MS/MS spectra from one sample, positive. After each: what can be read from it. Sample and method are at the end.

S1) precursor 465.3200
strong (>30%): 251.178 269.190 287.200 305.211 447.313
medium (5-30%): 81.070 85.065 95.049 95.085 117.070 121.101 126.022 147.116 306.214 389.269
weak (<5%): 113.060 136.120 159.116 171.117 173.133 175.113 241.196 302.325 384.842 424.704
C27H45O6+; most likely C27H44O6 as [M+H]+. No structure assigned. It comes off at 4.7 min.
Peak formulas, by exact mass: 81.070 C6H9+; 85.065 C5H9O+; 95.049 C6H7O+; 95.085 C7H11+; 113.060 C6H9O2+; 117.070 C9H9+; 121.101 C9H13+; 147.116 C11H15+; 159.116 C12H15+; 171.117 C13H15+; 173.133 C13H17+; 241.196 C18H25+; 287.200 C19H27O2+; 305.211 C19H29O3+; 389.269 C24H37O4+

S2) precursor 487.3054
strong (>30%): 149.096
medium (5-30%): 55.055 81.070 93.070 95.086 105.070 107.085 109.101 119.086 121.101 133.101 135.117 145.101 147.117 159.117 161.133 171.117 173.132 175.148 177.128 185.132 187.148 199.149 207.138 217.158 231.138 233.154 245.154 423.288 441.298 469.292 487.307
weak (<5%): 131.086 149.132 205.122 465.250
Ion formula C29H43O6+; adduct and structure open. It comes off at 4.6 min.
Peak formulas, by exact mass: 55.055 C4H7+; 81.070 C6H9+; 93.070 C7H9+; 95.086 C7H11+; 105.070 C8H9+; 107.085 C8H11+; 109.101 C8H13+; 119.086 C9H11+; 121.101 C9H13+; 131.086 C10H11+; 133.101 C10H13+; 135.117 C10H15+; 145.101 C11H13+; 147.117 C11H15+; 149.096 C10H13O+; 149.132 C11H17+; 159.117 C12H15+; 161.133 C12H17+; 171.117 C13H15+; 173.132 C13H17+; 175.148 C13H19+; 177.128 C12H17O+; 185.132 C14H17+; 187.148 C14H19+; 199.149 C15H19+; 205.122 C13H17O2+; 207.138 C13H19O2+; 217.158 C15H21O+; 231.138 C15H19O2+; 233.154 C15H21O2+; 245.154 C16H21O2+; 423.288 C28H39O3+; 487.307 C29H43O6+ precursor

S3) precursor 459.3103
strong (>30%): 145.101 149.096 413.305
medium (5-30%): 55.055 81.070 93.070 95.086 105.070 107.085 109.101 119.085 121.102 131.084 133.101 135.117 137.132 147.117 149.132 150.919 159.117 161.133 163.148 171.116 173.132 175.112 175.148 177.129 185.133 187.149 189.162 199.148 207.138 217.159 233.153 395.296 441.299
Ion formula C28H43O5+; adduct and structure open. It comes off at 4.6 min.
Peak formulas, by exact mass: 55.055 C4H7+; 81.070 C6H9+; 93.070 C7H9+; 95.086 C7H11+; 105.070 C8H9+; 107.085 C8H11+; 109.101 C8H13+; 119.085 C9H11+; 121.102 C9H13+; 133.101 C10H13+; 135.117 C10H15+; 137.132 C10H17+; 145.101 C11H13+; 147.117 C11H15+; 149.096 C10H13O+; 149.132 C11H17+; 159.117 C12H15+; 161.133 C12H17+; 163.148 C12H19+; 171.116 C13H15+; 173.132 C13H17+; 175.112 C12H15O+; 175.148 C13H19+; 185.133 C14H17+; 187.149 C14H19+; 199.148 C15H19+; 207.138 C13H19O2+; 217.159 C15H21O+; 233.153 C15H21O2+; 395.296 C27H39O2+; 413.305 C27H41O3+; 441.299 C28H41O4+

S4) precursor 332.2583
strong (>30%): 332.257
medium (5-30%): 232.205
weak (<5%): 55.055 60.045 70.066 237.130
Ion formula C21H34NO2+; adduct and structure open. It comes off at 4.8 min.
Peak formulas, by exact mass: 55.055 C4H7+; 60.045 C2H6NO+; 70.066 C4H8N+; 232.205 C16H26N+; 332.257 C21H34NO2+ precursor

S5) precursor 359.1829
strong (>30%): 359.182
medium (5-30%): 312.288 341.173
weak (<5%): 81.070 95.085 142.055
Ion formula C19H28NaO5+; adduct and structure open. It comes off at 5.0 min.
Peak formulas, by exact mass: 81.070 C6H9+; 95.085 C7H11+; 341.173 C19H26NaO4+; 359.182 C19H28NaO5+ precursor

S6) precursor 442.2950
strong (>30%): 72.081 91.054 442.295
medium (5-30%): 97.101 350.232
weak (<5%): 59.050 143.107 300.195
Ion formula probably C27H40NO4+. It comes off at 4.7 min.
Peak formulas, by exact mass: 59.050 C3H7O+; 72.081 C4H10N+; 91.054 C7H7+; 97.101 C7H13+; 143.107 C8H15O2+; 300.195 C19H26NO2+; 350.232 C20H32NO4+; 442.295 C27H40NO4+ precursor
Chance of each structure for C27H40NO4 [M]+: CC(C)(CC(C)(C)c1ccc(OCCOCC[N+](C)(C)Cc2ccccc2)cc1)C(=O)O (in silico) 12%; other 88%

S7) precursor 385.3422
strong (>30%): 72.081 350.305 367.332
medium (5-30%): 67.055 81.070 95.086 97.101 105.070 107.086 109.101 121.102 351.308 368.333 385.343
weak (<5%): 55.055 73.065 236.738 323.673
C22H45N2O3+; most likely C22H44N2O3 as [M+H]+. No structure assigned. It comes off at 4.9 min.
Peak formulas, by exact mass: 55.055 C4H7+; 67.055 C5H7+; 72.081 C4H10N+; 73.065 C4H9O+; 81.070 C6H9+; 95.086 C7H11+; 97.101 C7H13+; 105.070 C8H9+; 107.086 C8H11+; 109.101 C8H13+; 121.102 C9H13+; 350.305 C22H40NO2+; 367.332 C22H43N2O2+; 385.343 C22H45N2O3+ precursor

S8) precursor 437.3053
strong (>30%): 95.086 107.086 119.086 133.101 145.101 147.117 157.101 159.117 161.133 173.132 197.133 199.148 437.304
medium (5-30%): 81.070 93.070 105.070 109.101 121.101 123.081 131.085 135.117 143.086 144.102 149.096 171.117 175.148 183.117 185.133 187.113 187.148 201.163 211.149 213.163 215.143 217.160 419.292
Ion formula C29H41O3+; adduct and structure open. It comes off at 4.8 min.
Peak formulas, by exact mass: 81.070 C6H9+; 93.070 C7H9+; 95.086 C7H11+; 105.070 C8H9+; 107.086 C8H11+; 109.101 C8H13+; 119.086 C9H11+; 121.101 C9H13+; 123.081 C8H11O+; 131.085 C10H11+; 133.101 C10H13+; 135.117 C10H15+; 143.086 C11H11+; 145.101 C11H13+; 147.117 C11H15+; 149.096 C10H13O+; 157.101 C12H13+; 159.117 C12H15+; 161.133 C12H17+; 171.117 C13H15+; 173.132 C13H17+; 175.148 C13H19+; 183.117 C14H15+; 185.133 C14H17+; 187.113 C13H15O+; 187.148 C14H19+; 197.133 C15H17+; 199.148 C15H19+; 201.163 C15H21+; 211.149 C16H19+; 213.163 C16H21+; 215.143 C15H19O+; 437.304 C29H41O3+ precursor

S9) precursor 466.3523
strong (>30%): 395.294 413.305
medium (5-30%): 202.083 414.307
C27H48NO5+; most likely C27H44O5 as [M+NH4]+. No structure assigned. Likely class: Steroids and steroid derivatives. It comes off at 4.9 min.
Peak formulas, by exact mass: 395.294 C27H39O2+; 413.305 C27H41O3+
Chance of each structure for C27H44O5 [M+NH4]+: 7beta,12alpha-Dihydroxy-3-oxo-5beta-cholestan-26-oic acid, CC(CCCC(C)C1CCC2C3C(O)CC4CC(=O)CCC4(C)C3CC(O)C12C)C(=O)O 14%; other 86%

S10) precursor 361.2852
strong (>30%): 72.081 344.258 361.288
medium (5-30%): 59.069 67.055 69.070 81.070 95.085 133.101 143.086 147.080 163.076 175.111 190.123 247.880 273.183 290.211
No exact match. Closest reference: putrescine-C11:0, CCCCCCCCCCC(=O)NCCCCN ([M+H]+ 257.2587), shifted by +104.0262 (+C7H4O). Likely C22H36N2O2, observed as [M+H]+. The link is tentative. It comes off at 4.6 min.
Peak formulas, by exact mass: 69.070 C5H9+; 72.081 C4H10N+; 81.070 C6H9+; 95.085 C7H11+; 290.211 C18H28NO2+; 344.258 C22H34NO2+; 361.288 C22H37N2O2+ precursor

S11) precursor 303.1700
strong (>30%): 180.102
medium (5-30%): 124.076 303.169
Ion formula probably C17H23N2O3+. It comes off at 4.8 min.
Peak formulas, by exact mass: 124.076 C7H10NO+; 180.102 C10H14NO2+; 303.169 C17H23N2O3+ precursor

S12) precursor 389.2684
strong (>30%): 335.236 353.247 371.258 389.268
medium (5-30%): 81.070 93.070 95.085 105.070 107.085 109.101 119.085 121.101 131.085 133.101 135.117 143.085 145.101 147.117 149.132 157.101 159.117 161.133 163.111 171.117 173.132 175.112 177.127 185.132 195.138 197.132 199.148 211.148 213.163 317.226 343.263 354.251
Ion formula C24H37O4+; adduct and structure open. It comes off at 4.9 min.
Peak formulas, by exact mass: 81.070 C6H9+; 93.070 C7H9+; 95.085 C7H11+; 105.070 C8H9+; 107.085 C8H11+; 109.101 C8H13+; 119.085 C9H11+; 121.101 C9H13+; 131.085 C10H11+; 133.101 C10H13+; 135.117 C10H15+; 143.085 C11H11+; 145.101 C11H13+; 147.117 C11H15+; 149.132 C11H17+; 157.101 C12H13+; 159.117 C12H15+; 161.133 C12H17+; 163.111 C11H15O+; 171.117 C13H15+; 173.132 C13H17+; 175.112 C12H15O+; 177.127 C12H17O+; 185.132 C14H17+; 195.138 C12H19O2+; 197.132 C15H17+; 199.148 C15H19+; 211.148 C16H19+; 213.163 C16H21+; 317.226 C24H29+; 335.236 C24H31O+; 343.263 C23H35O2+; 353.247 C24H33O2+; 371.258 C24H35O3+; 389.268 C24H37O4+ precursor
Chance of each structure: CC(CCC(=O)O)C1CCC2C3C(=O)C(O)C4CC(O)CCC4(C)C3CCC12C as [M+H-H2O]+ 30%; 9(11),(5beta)-Cholenic acid-3alpha-ol-12-one, CC(CCC(=O)O)C1CCC2C3CCC4CC(O)CCC4(C)C3=CC(=O)C12C as [M+H]+ 7%; 3beta-Hydroxy-11-oxo-5beta-chol-8-en-24-oic Acid, CC(CCC(=O)O)C1CCC2C3=C(C(=O)CC21C)C1(C)CCC(O)CC1CC3 as [M+H]+ 5%; 3,6-Diketocholanic acid, CC(CCC(=O)O)C1CCC2C3CC(=O)C4CC(=O)CCC4(C)C3CCC12C as [M+H]+ 4%; other 54%

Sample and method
Sample origin: Mus musculus
Acquired on: Q Exactive
This injection: material: stool; treatment: MV; sleep: ad libitum; strain: C57BL/6N; latitude and longitude as deposited: 42.06 N, 87.67 W; time: surgery; extract: methanol-water (1:1); method: C18 reverse phase, positive mode, Q Exactive
Dataset: ONR Primary - Stool
Accession: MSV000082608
